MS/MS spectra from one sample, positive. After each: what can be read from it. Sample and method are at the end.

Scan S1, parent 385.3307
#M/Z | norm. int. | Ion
385.331 | 100 | precursor
367.320 | 16 | C23H43O3+ (H2O lost)
293.284 | 16 | C20H37O+ (C3H8O3 lost)
97.102 | 32 | C7H13+
95.086 | 27 | C7H11+
85.102 | 17 | C6H13+
83.086 | 46 | C6H11+
81.071 | 28 | C6H9+
71.086 | 27 | C5H11+
69.071 | 67 | C5H9+
67.055 | 21 | C5H7+
57.071 | 43 | C4H9+
57.034 | 20 | C3H5O+
55.055 | 50 | C4H7+
ID: Ion C23H45O4+, likely [M+H]+ of C23H44O4; structure open. Collision energy 27.5.

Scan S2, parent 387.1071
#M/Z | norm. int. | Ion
370.099 | 5 | 
369.096 | 100 | C20H17O7+ (H2O lost)
351.086 | 12 | C20H15O6+ (2 H2O lost)
341.101 | 8 | C19H17O6+ (CH2O2 lost)
339.086 | 6 | C19H15O6+ (CH4O2 lost)
327.086 | 41 | C18H15O6+ (C2H4O2 lost)
315.051 | 6 | C16H11O7+ (C4H8O lost)
311.055 | 9 | C17H11O6+ (C3H8O2 lost)
299.055 | 40 | C16H11O6+ (C4H8O2 lost)
219.101 | 5 | C13H15O3+
195.029 | 5 | C9H7O5+
183.029 | 5 | C8H7O5+
165.018 | 8 | C8H5O4+
139.039 | 9 | C7H7O3+
ID: Ion C20H19O8+, likely [M+H]+ of C20H18O8; structure open. Collision energy 27.5.

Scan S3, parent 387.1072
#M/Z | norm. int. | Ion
387.106 | 35 | precursor
369.096 | 19 | C20H17O7+ (H2O lost)
341.102 | 10 | C19H17O6+ (CH2O2 lost)
316.053 | 5 | 
315.049 | 100 | C16H11O7+ (C4H8O lost)
313.034 | 35 | C16H9O7+ (C4H10O lost)
311.055 | 14 | C17H11O6+ (C3H8O2 lost)
299.055 | 15 | C16H11O6+ (C4H8O2 lost)
207.138 | 4 | 
197.008 | 8 | C8H5O6+
181.013 | 8 | C8H5O5+
139.039 | 6 | C7H7O3+
127.039 | 6 | C6H7O3+
85.029 | 9 | C4H5O2+
ID: Ion C20H19O8+, likely [M+H]+ of C20H18O8; structure open. Collision energy 27.5.

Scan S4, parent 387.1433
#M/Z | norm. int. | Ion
387.143 | 10 | precursor
331.081 | 100 | C17H15O7+ (C4H8 lost)
313.070 | 10 | C17H13O6+ (C4H10O lost)
285.076 | 9 | C16H13O5+
209.044 | 16 | C10H9O5+
197.044 | 53 | C9H9O5+
193.049 | 10 | C10H9O4+
179.034 | 72 | C9H7O4+
153.054 | 43 | C8H9O3+
151.039 | 9 | C8H7O3+
141.018 | 9 | C6H5O4+
137.060 | 10 | C8H9O2+
123.044 | 20 | C7H7O2+
83.013 | 9 | C4H3O2+
ID: Ion C21H23O7+, likely [M+H]+ of C21H22O7; structure open. Collision energy 27.5.

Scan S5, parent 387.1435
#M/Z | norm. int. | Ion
387.144 | 2 | precursor
369.133 | 20 | C21H21O6+ (H2O lost)
314.074 | 3 | 
313.070 | 100 | C17H13O6+ (C4H10O lost)
197.044 | 9 | C9H9O5+
179.034 | 18 | C9H7O4+
151.039 | 3 | 
137.060 | 6 | C8H9O2+
137.023 | 5 | C7H5O3+
ID: Composition C21H23O7+; not identified further. Collision energy 27.5.

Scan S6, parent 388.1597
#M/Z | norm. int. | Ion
231.049 | 4 | 
145.049 | 6 | C6H9O4+
139.039 | 3 | 
127.039 | 10 | C6H7O3+
121.102 | 4 | 
105.070 | 100 | C8H9+
105.019 | 10 | C3H5O4+
97.029 | 7 | C5H5O2+
93.070 | 5 | C7H9+
87.008 | 4 | C3H3O3+
85.029 | 9 | C4H5O2+
79.055 | 4 | 
69.902 | 4 | 
69.034 | 4 | C4H5O+
ID: Ion C17H26NO9+, likely [M+NH4]+ of C17H22O9; structure open. Collision energy 27.5.
Possible structures for C17H22O9 [M+NH4]+ (probability): 0.19 CC(OC1OC(COC(=O)CC(=O)O)C(O)C(O)C1O)c1ccccc1 (in silico) | 0.03 O=C(O)CC(=O)OCC1OC(OCCc2ccccc2)C(O)C(O)C1O (in silico) | 0.78 none of these

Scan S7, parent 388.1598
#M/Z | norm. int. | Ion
316.053 | 10 | 
231.050 | 22 | C9H11O7+
159.029 | 17 | C6H7O5+
145.049 | 34 | C6H9O4+
127.039 | 69 | C6H7O3+
109.029 | 26 | C6H5O2+
105.070 | 13 | C8H9+
105.019 | 59 | C3H5O4+
99.044 | 16 | C5H7O2+
97.029 | 29 | C5H5O2+
87.008 | 37 | C3H3O3+
85.029 | 100 | C4H5O2+
81.034 | 24 | C5H5O+
69.034 | 34 | C4H5O+
ID: Ion C17H26NO9+, likely [M+NH4]+ of C17H22O9; structure open. Likely class: Organooxygen compounds. Collision energy 27.5.
Possible structures for C17H22O9 [M+NH4]+ (probability): 0.15 O=C(O)CC(=O)OCC1OC(OCCc2ccccc2)C(O)C(O)C1O (in silico) | 0.85 none of these

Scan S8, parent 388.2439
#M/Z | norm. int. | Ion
243.134 | 9 | C11H19N2O4+
225.123 | 6 | C11H17N2O3+
215.139 | 30 | C10H19N2O3+
197.128 | 15 | C10H17N2O2+
170.118 | 4 | 
152.107 | 3 | 
146.117 | 48 | C7H16NO2+
141.065 | 3 | 
139.039 | 3 | 
137.060 | 4 | C8H9O2+
129.066 | 5 | C5H9N2O2+
102.055 | 13 | C4H8NO2+
86.097 | 100 | C5H12N+
84.045 | 23 | C4H6NO+
ID: Ion C18H34N3O6+, likely [M+H]+ of C18H33N3O6; structure open. Collision energy 27.5.

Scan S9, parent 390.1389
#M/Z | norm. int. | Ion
231.050 | 18 | C9H11O7+
159.029 | 33 | C6H7O5+
145.049 | 47 | C6H9O4+
127.039 | 88 | C6H7O3+
109.029 | 42 | C6H5O2+
108.045 | 12 | C6H6NO+
105.018 | 38 | C3H5O4+
99.044 | 22 | C5H7O2+
97.029 | 45 | C5H5O2+
87.008 | 38 | C3H3O3+
85.029 | 100 | C4H5O2+
81.034 | 37 | C5H5O+
69.034 | 34 | C4H5O+
55.019 | 11 | C3H3O+
ID: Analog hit: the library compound | Cc1cc(OC2OC(COC(=O)CC(=O)O)C(O)C(O)C2O)c(C(C)C)cc1O | [M+NH4]+ | delta -42.0470 | -C3H6. (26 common, 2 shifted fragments) Formula C16H20O10, [M+NH4]+. Collision energy 27.5.

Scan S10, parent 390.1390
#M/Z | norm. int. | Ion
228.063 | 7 | 
197.081 | 24 | C10H13O4+
193.086 | 32 | C11H13O3+
179.070 | 31 | C10H11O3+
161.060 | 44 | C10H9O2+
133.065 | 29 | C9H9O+
123.044 | 8 | C7H7O2+
105.070 | 31 | C8H9+
105.034 | 100 | C7H5O+
86.097 | 15 | 
85.029 | 7 | C4H5O2+
84.081 | 7 | 
70.878 | 8 | 
70.066 | 9 | 
ID: Composition C16H24NO10+; not identified further. Collision energy 27.5.

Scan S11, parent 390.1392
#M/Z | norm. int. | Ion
127.039 | 3 | 
107.049 | 100 | C7H7O+
86.097 | 3 | 
85.029 | 3 | 
ID: Ion C16H24NO10+, likely [M+NH4]+ of C16H20O10; structure open. Collision energy 27.5.
Possible structures for C16H20O10 [M+NH4]+ (probability): 0.14 O=C(O)CC(=O)OCC1OC(Oc2ccccc2CO)C(O)C(O)C1O (in silico) | 0.86 none of these

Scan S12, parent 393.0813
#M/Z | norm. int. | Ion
224.068 | 30 | C11H12O5+•
207.065 | 100 | C11H11O4+
175.039 | 54 | C10H7O3+
169.013 | 82 | C7H5O5+
147.044 | 42 | C9H7O2+
141.018 | 29 | C6H5O4+
127.039 | 16 | C6H7O3+
123.008 | 77 | 
119.049 | 46 | C8H7O+
109.029 | 13 | C6H5O2+
91.055 | 38 | C7H7+
85.029 | 16 | C4H5O2+
81.034 | 14 | C5H5O+
69.034 | 14 | C4H5O+
ID: C18H17O10+ fits the precursor and fragments; [M+H]+ of C18H16O10. Structure not assigned. Collision energy 27.5.

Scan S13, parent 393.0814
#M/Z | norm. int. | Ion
224.068 | 33 | C11H12O5+•
209.043 | 4 | 
207.065 | 100 | C11H11O4+
175.039 | 62 | C10H7O3+
169.013 | 77 | C7H5O5+
157.039 | 5 | 
147.044 | 38 | C9H7O2+
141.018 | 27 | C6H5O4+
123.008 | 78 | 
120.081 | 3 | 
119.049 | 45 | C8H7O+
95.013 | 10 | C5H3O2+
91.055 | 38 | C7H7+
69.034 | 4 | 
ID: Ion C18H17O10+, likely [M+H]+ of C18H16O10; structure open. Collision energy 27.5.

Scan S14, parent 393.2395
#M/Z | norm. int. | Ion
239.237 | 7 | C16H31O+
155.010 | 100 | C3H8O5P+
123.117 | 7 | C9H15+
109.101 | 11 | C8H13+
98.984 | 59 | H4O4P+
95.086 | 25 | C7H11+
85.102 | 14 | C6H13+
83.086 | 10 | C6H11+
81.070 | 20 | C6H9+
71.086 | 26 | C5H11+
69.071 | 8 | C5H9+
67.055 | 13 | C5H7+
57.071 | 34 | C4H9+
55.055 | 6 | C4H7+
ID: Composition C19H38O6P+; not identified further. Collision energy 27.5.
Possible structures for C19H37O6P [M+H]+ (probability): 0.30 CPA(16:0/0:0), CCCCCCCCCCCCCCCC(=O)OCC1COP(=O)(O)O1 | 0.70 none of these

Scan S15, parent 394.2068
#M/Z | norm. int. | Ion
215.127 | 100 | C11H19O4+
208.069 | 21 | 
197.117 | 34 | C11H17O3+
179.106 | 20 | C11H15O2+
170.016 | 18 | 
169.013 | 25 | C7H5O5+
123.117 | 54 | C9H15+
120.081 | 24 | 
91.055 | 27 | C7H7+
86.097 | 30 | 
81.070 | 36 | C6H9+
81.034 | 17 | C5H5O+
70.066 | 25 | 
67.055 | 18 | C5H7+
ID: Composition C17H32NO9+; not identified further. Collision energy 27.5.

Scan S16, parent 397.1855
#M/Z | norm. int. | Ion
147.117 | 45 | C11H15+
135.117 | 72 | C10H15+
133.101 | 34 | C10H13+
121.101 | 42 | C9H13+
119.086 | 51 | C9H11+
107.086 | 100 | C8H11+
105.070 | 63 | C8H9+
93.070 | 56 | C7H9+
91.055 | 36 | C7H7+
87.008 | 34 | C3H3O3+
85.029 | 43 | C4H5O2+
81.070 | 43 | C6H9+
81.034 | 41 | C5H5O+
69.034 | 46 | C4H5O+
ID: Ion C20H29O8+, likely [M+H]+ of C20H28O8; structure open. Collision energy 27.5.

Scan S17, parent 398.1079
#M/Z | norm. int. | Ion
184.073 | 12 | C9H12O4+•
150.054 | 9 | C8H8NO2+
132.044 | 100 | C8H6NO+
127.039 | 12 | C6H7O3+
110.071 | 4 | 
109.029 | 7 | C6H5O2+
105.018 | 5 | C3H5O4+
97.029 | 8 | C5H5O2+
87.008 | 8 | C3H3O3+
86.097 | 9 | C5H12N+
85.029 | 16 | C4H5O2+
81.034 | 5 | C5H5O+
70.066 | 7 | C4H8N+
69.034 | 6 | C4H5O+
ID: Composition C17H20NO10+; not identified further. Likely class: Organooxygen compounds. Collision energy 27.5.

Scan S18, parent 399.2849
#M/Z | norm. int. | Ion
399.285 | 2 | precursor
214.143 | 14 | C11H20NO3+
187.152 | 2 | 
186.149 | 67 | C10H20NO2+
86.097 | 100 | C5H12N+
73.065 | 2 | 
69.071 | 10 | C5H9+
ID: Ion formula probably C21H39N2O5+. Collision energy 27.5.

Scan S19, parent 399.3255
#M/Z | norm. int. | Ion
399.325 | 53 | precursor
191.179 | 64 | C14H23+
149.132 | 29 | C11H17+
147.117 | 38 | C11H15+
135.117 | 59 | C10H15+
133.101 | 28 | C10H13+
121.101 | 60 | C9H13+
119.086 | 33 | C9H11+
109.101 | 50 | C8H13+
107.086 | 66 | C8H11+
105.070 | 41 | C8H9+
95.086 | 100 | C7H11+
93.070 | 52 | C7H9+
81.071 | 60 | C6H9+
ID: Composition C27H43O2+; not identified further. Collision energy 27.5.

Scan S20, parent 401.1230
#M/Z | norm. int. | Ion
326.074 | 6 | 
325.070 | 100 | C18H13O6+ (C3H8O2 lost)
297.075 | 2 | 
191.034 | 5 | C10H7O4+
135.044 | 3 | 
59.050 | 8 | C3H7O+
ID: Ion C21H21O8+, likely [M+H]+ of C21H20O8; structure open. Collision energy 27.5.

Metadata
Organism listed for the study: Cyperus rotundus
MS platform: Q Exactive
Title: Reference metabolome of Cyperus rotundus, several tissues, redundant spectra removed
